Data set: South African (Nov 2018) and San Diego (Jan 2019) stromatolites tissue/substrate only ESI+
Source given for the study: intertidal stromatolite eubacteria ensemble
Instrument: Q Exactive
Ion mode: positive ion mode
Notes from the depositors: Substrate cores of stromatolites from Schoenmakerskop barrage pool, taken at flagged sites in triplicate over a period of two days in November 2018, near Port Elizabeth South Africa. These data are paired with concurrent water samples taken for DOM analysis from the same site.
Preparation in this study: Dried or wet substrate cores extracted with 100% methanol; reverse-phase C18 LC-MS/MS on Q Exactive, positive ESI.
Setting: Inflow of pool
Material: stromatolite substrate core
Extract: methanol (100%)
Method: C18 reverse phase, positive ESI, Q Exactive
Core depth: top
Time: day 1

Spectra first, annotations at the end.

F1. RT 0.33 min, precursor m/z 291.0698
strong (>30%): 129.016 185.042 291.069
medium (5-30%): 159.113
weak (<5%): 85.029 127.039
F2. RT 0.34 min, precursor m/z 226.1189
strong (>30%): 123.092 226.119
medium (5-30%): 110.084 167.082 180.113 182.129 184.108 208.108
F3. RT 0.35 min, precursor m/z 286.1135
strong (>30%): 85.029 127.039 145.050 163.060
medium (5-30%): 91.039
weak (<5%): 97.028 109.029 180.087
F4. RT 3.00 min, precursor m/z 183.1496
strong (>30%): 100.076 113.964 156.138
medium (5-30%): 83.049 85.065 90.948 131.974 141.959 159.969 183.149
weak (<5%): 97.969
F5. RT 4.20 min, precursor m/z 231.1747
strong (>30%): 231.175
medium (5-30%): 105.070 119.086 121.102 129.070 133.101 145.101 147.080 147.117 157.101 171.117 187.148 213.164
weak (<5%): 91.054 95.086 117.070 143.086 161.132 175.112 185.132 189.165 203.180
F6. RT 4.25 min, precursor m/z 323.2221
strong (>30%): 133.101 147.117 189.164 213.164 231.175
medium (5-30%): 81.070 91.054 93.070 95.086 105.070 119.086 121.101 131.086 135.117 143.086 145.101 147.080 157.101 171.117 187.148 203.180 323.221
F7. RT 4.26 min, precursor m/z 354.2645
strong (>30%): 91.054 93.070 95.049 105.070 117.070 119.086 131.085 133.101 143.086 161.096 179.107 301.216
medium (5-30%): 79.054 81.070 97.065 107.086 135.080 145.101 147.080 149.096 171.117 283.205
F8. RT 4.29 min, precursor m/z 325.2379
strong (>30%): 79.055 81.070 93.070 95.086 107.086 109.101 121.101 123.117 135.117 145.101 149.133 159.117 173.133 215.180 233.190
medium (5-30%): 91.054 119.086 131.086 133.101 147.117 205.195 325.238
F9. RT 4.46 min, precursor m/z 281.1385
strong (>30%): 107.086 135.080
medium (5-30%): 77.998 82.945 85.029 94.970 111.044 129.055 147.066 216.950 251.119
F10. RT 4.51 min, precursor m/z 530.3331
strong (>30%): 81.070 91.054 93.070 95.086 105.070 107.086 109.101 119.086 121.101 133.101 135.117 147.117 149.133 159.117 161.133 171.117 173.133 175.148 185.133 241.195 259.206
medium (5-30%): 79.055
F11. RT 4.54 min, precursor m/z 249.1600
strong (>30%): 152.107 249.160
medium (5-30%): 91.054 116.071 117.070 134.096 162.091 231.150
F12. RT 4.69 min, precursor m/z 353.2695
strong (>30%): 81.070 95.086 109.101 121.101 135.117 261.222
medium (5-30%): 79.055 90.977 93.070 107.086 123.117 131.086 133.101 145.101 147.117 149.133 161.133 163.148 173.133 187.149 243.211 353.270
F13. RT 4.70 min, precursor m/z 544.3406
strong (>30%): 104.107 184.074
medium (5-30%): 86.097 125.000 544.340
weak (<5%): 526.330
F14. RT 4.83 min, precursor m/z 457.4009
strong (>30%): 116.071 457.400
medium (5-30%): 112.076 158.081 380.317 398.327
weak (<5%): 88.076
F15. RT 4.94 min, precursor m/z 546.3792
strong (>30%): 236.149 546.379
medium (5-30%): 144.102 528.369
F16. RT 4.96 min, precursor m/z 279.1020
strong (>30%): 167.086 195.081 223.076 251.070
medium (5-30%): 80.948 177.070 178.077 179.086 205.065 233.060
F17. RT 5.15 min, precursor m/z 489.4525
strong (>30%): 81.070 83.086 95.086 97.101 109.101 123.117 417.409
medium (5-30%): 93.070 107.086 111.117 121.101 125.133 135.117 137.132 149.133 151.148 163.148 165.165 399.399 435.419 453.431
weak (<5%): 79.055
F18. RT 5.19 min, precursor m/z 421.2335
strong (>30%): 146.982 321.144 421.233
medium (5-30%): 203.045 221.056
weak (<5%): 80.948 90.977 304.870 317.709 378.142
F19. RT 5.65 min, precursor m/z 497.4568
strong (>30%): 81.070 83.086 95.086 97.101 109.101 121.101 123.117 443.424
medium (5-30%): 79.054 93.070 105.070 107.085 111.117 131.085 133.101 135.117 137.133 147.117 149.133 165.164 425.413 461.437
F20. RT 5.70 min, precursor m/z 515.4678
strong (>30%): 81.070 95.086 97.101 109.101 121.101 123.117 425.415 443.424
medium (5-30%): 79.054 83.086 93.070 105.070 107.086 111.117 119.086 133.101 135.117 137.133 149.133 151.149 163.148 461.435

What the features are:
F1 (291.0698): C9H16NaO9+; most likely C9H16O9 as [M+Na]+. No structure assigned.
Annotated peaks: 291.069 precursor | 185.042 C6H10NaO5+ | 129.016 C3H6NaO4+ | 127.039 C6H7O3+ | 85.029 C4H5O2+
Structure candidates for C9H16O9 [M+Na]+, most likely first: 0.16 2-(beta-mannosyl)-glyceric acid, O=C(O)C(CO)OC1OC(CO)C(O)C(O)C1O | 0.04 beta-mannosylglycerate, O=C(OC1OC(CO)C(O)C(O)C1O)C(O)CO | 0.80 none of these
F2 (226.1189): C10H16N3O3+; most likely C10H15N3O3 as [M+H]+. No structure assigned. Likely class: Carboxylic acids and derivatives.
Annotated peaks: 226.119 precursor | 208.108 C10H14N3O2+ (H2O lost) | 184.108 C8H14N3O2+ (C2H2O lost) | 182.129 C9H16N3O+ (CO2 lost) | 180.113 C9H14N3O+ (CH2O2 lost) | 167.082 C8H11N2O2+ (C2H5NO lost) | 123.092 C7H11N2+
Structure candidates for C10H15N3O3 [M+H]+, most likely first: 0.14 CC(=O)NC(Cc1cnc(C)n1C)C(=O)O (in silico) | 0.03 CC(=O)NC(Cc1c(C)ncn1C)C(=O)O (in silico) | 0.83 none of these
F3 (286.1135): C9H20NO9+; most likely C9H16O9 as [M+NH4]+. No structure assigned. (p = 0.98).
Annotated peaks: 180.087 C6H14NO5+ | 163.060 C6H11O5+ | 145.050 C6H9O4+ | 127.039 C6H7O3+ | 109.029 C6H5O2+ | 97.028 C5H5O2+ | 91.039 C3H7O3+ | 85.029 C4H5O2+
F4 (183.1496): C10H19N2O+; most likely C10H18N2O as [M+H]+. No structure assigned.
Annotated peaks: 183.149 precursor | 156.138 C9H18NO+ (HCN lost) | 100.076 C5H10NO+ (C5H9N lost) | 85.065 C5H9O+ (C5H10N2 lost) | 83.049 C5H7O+
F5 (231.1747): Composition C16H23O+; not identified further.
Annotated peaks: 231.175 precursor | 213.164 C16H21+ (H2O lost) | 203.180 C15H23+ (CO lost) | 187.148 C14H19+ (C2H4O lost) | 185.132 C14H17+ (C2H6O lost) | 175.112 C12H15O+ (C4H8 lost) | 171.117 C13H15+ (C3H8O lost) | 161.132 C12H17+ (C4H6O lost) | 157.101 C12H13+ (C4H10O lost) | 147.117 C11H15+ (C5H8O lost) | 147.080 C10H11O+ (C6H12 lost) | 145.101 C11H13+ (C5H10O lost) | 143.086 C11H11+ (C5H12O lost) | 133.101 C10H13+ (C6H10O lost) | 129.070 C10H9+ | 121.102 C9H13+ | 119.086 C9H11+ | 117.070 C9H9+ | 105.070 C8H9+ | 95.086 C7H11+ | 91.054 C7H7+
F6 (323.2221): Composition C19H31O4+; not identified further. (p = 1.00).
Annotated peaks: 323.221 precursor | 231.175 C16H23O+ (C3H8O3 lost) | 213.164 C16H21+ | 203.180 C15H23+ | 189.164 C14H21+ | 187.148 C14H19+ | 171.117 C13H15+ | 157.101 C12H13+ | 147.117 C11H15+ | 147.080 C10H11O+ | 145.101 C11H13+ | 143.086 C11H11+ | 135.117 C10H15+ | 133.101 C10H13+ | 131.086 C10H11+ | 121.101 C9H13+ | 119.086 C9H11+ | 105.070 C8H9+ | 95.086 C7H11+ | 93.070 C7H9+ | 91.054 C7H7+ | 81.070 C6H9+
F7 (354.2645): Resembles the [M+NH4]+ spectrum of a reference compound (CC1CCC2(C)C(CC(O)C(O)C23CO3)C1(C)CCc1ccoc1, m/z 352.2482); the precursor differs by +H2. That gives C20H32O4 ([M+NH4]+). The link is tentative.
Annotated peaks: 301.216 C20H29O2+ (2 H2O + NH3 lost) | 283.205 C20H27O+ (H9NO3 lost) | 171.117 C13H15+ | 161.096 C11H13O+ | 149.096 C10H13O+ | 147.080 C10H11O+ | 145.101 C11H13+ | 143.086 C11H11+ | 135.080 C9H11O+ | 133.101 C10H13+ | 131.085 C10H11+ | 119.086 C9H11+ | 117.070 C9H9+ | 107.086 C8H11+ | 105.070 C8H9+ | 97.065 C6H9O+ | 95.049 C6H7O+ | 93.070 C7H9+ | 91.054 C7H7+ | 81.070 C6H9+ | 79.054 C6H7+
F8 (325.2379): Composition C19H33O4+; not identified further. (p = 1.00).
Annotated peaks: 325.238 precursor | 233.190 C16H25O+ (C3H8O3 lost) | 215.180 C16H23+ | 205.195 C15H25+ | 173.133 C13H17+ | 159.117 C12H15+ | 149.133 C11H17+ | 147.117 C11H15+ | 145.101 C11H13+ | 135.117 C10H15+ | 133.101 C10H13+ | 131.086 C10H11+ | 123.117 C9H15+ | 121.101 C9H13+ | 119.086 C9H11+ | 109.101 C8H13+ | 107.086 C8H11+ | 95.086 C7H11+ | 93.070 C7H9+ | 91.054 C7H7+ | 81.070 C6H9+ | 79.055 C6H7+
F9 (281.1385): Composition C15H21O5+; not identified further. (p = 0.99).
Annotated peaks: 147.066 C6H11O4+ | 135.080 C9H11O+ | 129.055 C6H9O3+ | 111.044 C6H7O2+ | 107.086 C8H11+ | 85.029 C4H5O2+
Structure candidates for C15H22O6 [M+H-H2O]+, most likely first: 0.10 Cc1ccc(C2OC(CO)C(O)C(C(O)CO)O2)cc1C | 0.05 Cc1ccc(C2OCC(O)C(C(O)C(O)CO)O2)cc1C | 0.85 none of these
F10 (530.3331): C27H48NO9+; most likely C27H44O9 as [M+NH4]+. No structure assigned. (p = 0.97).
Annotated peaks: 259.206 C18H27O+ | 241.195 C18H25+ | 185.133 C14H17+ | 175.148 C13H19+ | 173.133 C13H17+ | 171.117 C13H15+ | 161.133 C12H17+ | 159.117 C12H15+ | 149.133 C11H17+ | 147.117 C11H15+ | 135.117 C10H15+ | 133.101 C10H13+ | 121.101 C9H13+ | 119.086 C9H11+ | 109.101 C8H13+ | 107.086 C8H11+ | 105.070 C8H9+ | 95.086 C7H11+ | 93.070 C7H9+ | 91.054 C7H7+ | 81.070 C6H9+ | 79.055 C6H7+
F11 (249.1600): Composition C14H21N2O2+; not identified further.
Annotated peaks: 249.160 precursor | 231.150 C14H19N2O+ (H2O lost) | 162.091 C10H12NO+ (C4H9NO lost) | 152.107 C9H14NO+ (C5H7NO lost) | 134.096 C9H12N+ | 117.070 C9H9+ | 116.071 C5H10NO2+ | 91.054 C7H7+
F12 (353.2695): Composition C21H37O4+; not identified further.
Annotated peaks: 353.270 precursor | 261.222 C18H29O+ (C3H8O3 lost) | 243.211 C18H27+ | 187.149 C14H19+ | 173.133 C13H17+ | 163.148 C12H19+ | 161.133 C12H17+ | 149.133 C11H17+ | 147.117 C11H15+ | 145.101 C11H13+ | 135.117 C10H15+ | 133.101 C10H13+ | 131.086 C10H11+ | 123.117 C9H15+ | 121.101 C9H13+ | 109.101 C8H13+ | 107.086 C8H11+ | 95.086 C7H11+ | 93.070 C7H9+ | 81.070 C6H9+ | 79.055 C6H7+
F13 (544.3406): [M+H]+ of LPC 20:4, C28H50NO7P (rule-based lipid annotation).
Annotated peaks: 544.340 precursor | 526.330 C28H49NO6P+ (H2O lost) | 184.074 C5H15NO4P+ | 125.000 C2H6O4P+ | 104.107 C5H14NO+ | 86.097 C5H12N+
F14 (457.4009): Composition C26H53N2O4+; not identified further. (p = 0.99).
Annotated peaks: 457.400 precursor | 398.327 C23H44NO4+ (C3H9N lost) | 380.317 C23H42NO3+ (C3H11NO lost) | 158.081 C7H12NO3+ | 116.071 C5H10NO2+ | 112.076 C6H10NO+ | 88.076 C4H10NO+
F15 (546.3792): lyso-DGTS or lyso-DGTA betaine lipid; LDGTS 22:6; C32H51NO6; [M+H]+.
Annotated peaks: 546.379 precursor | 528.369 C32H50NO5+ (H2O lost) | 236.149 C10H22NO5+ | 144.102 C7H14NO2+
F16 (279.1020): Composition C18H15O3+; not identified further.
Annotated peaks: 251.070 C16H11O3+ (C2H4 lost) | 233.060 C16H9O2+ (C2H6O lost) | 223.076 C15H11O2+ (C3H4O lost) | 205.065 C15H9O+ (C3H6O2 lost) | 195.081 C14H11O+ (C4H4O2 lost) | 179.086 C14H11+ | 177.070 C14H9+ | 167.086 C13H11+
F17 (489.4525): C29H61O5+; most likely C29H60O5 as [M+H]+. No structure assigned. (p = 0.98).
Annotated peaks: 453.431 C29H57O3+ (2 H2O lost) | 435.419 C29H55O2+ (3 H2O lost) | 417.409 C29H53O+ (H8O4 lost) | 399.399 C29H51+ (H10O5 lost) | 165.165 C12H21+ | 163.148 C12H19+ | 151.148 C11H19+ | 149.133 C11H17+ | 137.132 C10H17+ | 135.117 C10H15+ | 125.133 C9H17+ | 123.117 C9H15+ | 121.101 C9H13+ | 111.117 C8H15+ | 109.101 C8H13+ | 107.086 C8H11+ | 97.101 C7H13+ | 95.086 C7H11+ | 93.070 C7H9+ | 83.086 C6H11+ | 81.070 C6H9+ | 79.055 C6H7+
F18 (421.2335): C18H39NaO7P+; most likely C18H39O7P as [M+Na]+. No structure assigned.
Annotated peaks: 421.233 precursor | 321.144 C12H27NaO6P+ | 221.056 C6H15NaO5P+ | 203.045 C6H13NaO4P+ | 146.982 C2H5NaO4P+
Structure candidates for C18H39O7P [M+Na]+, most likely first: 0.17 Tri(butoxyethyl)phosphate, CCCCOCCOP(=O)(OCCOCCCC)OCCOCCCC | 0.83 none of these
F19 (497.4568): Composition C31H61O4+; not identified further. (p = 0.99).
Annotated peaks: 461.437 C31H57O2+ (2 H2O lost) | 443.424 C31H55O+ (3 H2O lost) | 425.413 C31H53+ (H8O4 lost) | 165.164 C12H21+ | 149.133 C11H17+ | 147.117 C11H15+ | 137.133 C10H17+ | 135.117 C10H15+ | 133.101 C10H13+ | 131.085 C10H11+ | 123.117 C9H15+ | 121.101 C9H13+ | 111.117 C8H15+ | 109.101 C8H13+ | 107.085 C8H11+ | 105.070 C8H9+ | 97.101 C7H13+ | 95.086 C7H11+ | 93.070 C7H9+ | 83.086 C6H11+ | 81.070 C6H9+ | 79.054 C6H7+
F20 (515.4678): C31H63O5+; most likely C31H62O5 as [M+H]+. No structure assigned.
Annotated peaks: 461.435 C31H57O2+ (3 H2O lost) | 443.424 C31H55O+ (H8O4 lost) | 425.415 C31H53+ (H10O5 lost) | 163.148 C12H19+ | 151.149 C11H19+ | 149.133 C11H17+ | 137.133 C10H17+ | 135.117 C10H15+ | 133.101 C10H13+ | 123.117 C9H15+ | 121.101 C9H13+ | 119.086 C9H11+ | 111.117 C8H15+ | 109.101 C8H13+ | 107.086 C8H11+ | 105.070 C8H9+ | 97.101 C7H13+ | 95.086 C7H11+ | 93.070 C7H9+ | 83.086 C6H11+ | 81.070 C6H9+ | 79.054 C6H7+
Structure candidates for C31H62O5 [M+H]+, most likely first: 0.13 2-[2,2,3,3-tetrakis(2-hydroxyethyl)cyclohenicosyl]ethanol, OCCC1CCCCCCCCCCCCCCCCCCC(CCO)(CCO)C1(CCO)CCO | 0.06 [2,2,3,3-tetrakis(hydroxymethyl)cyclohexacosyl]methanol, OCC1CCCCCCCCCCCCCCCCCCCCCCCC(CO)(CO)C1(CO)CO | 0.81 none of these
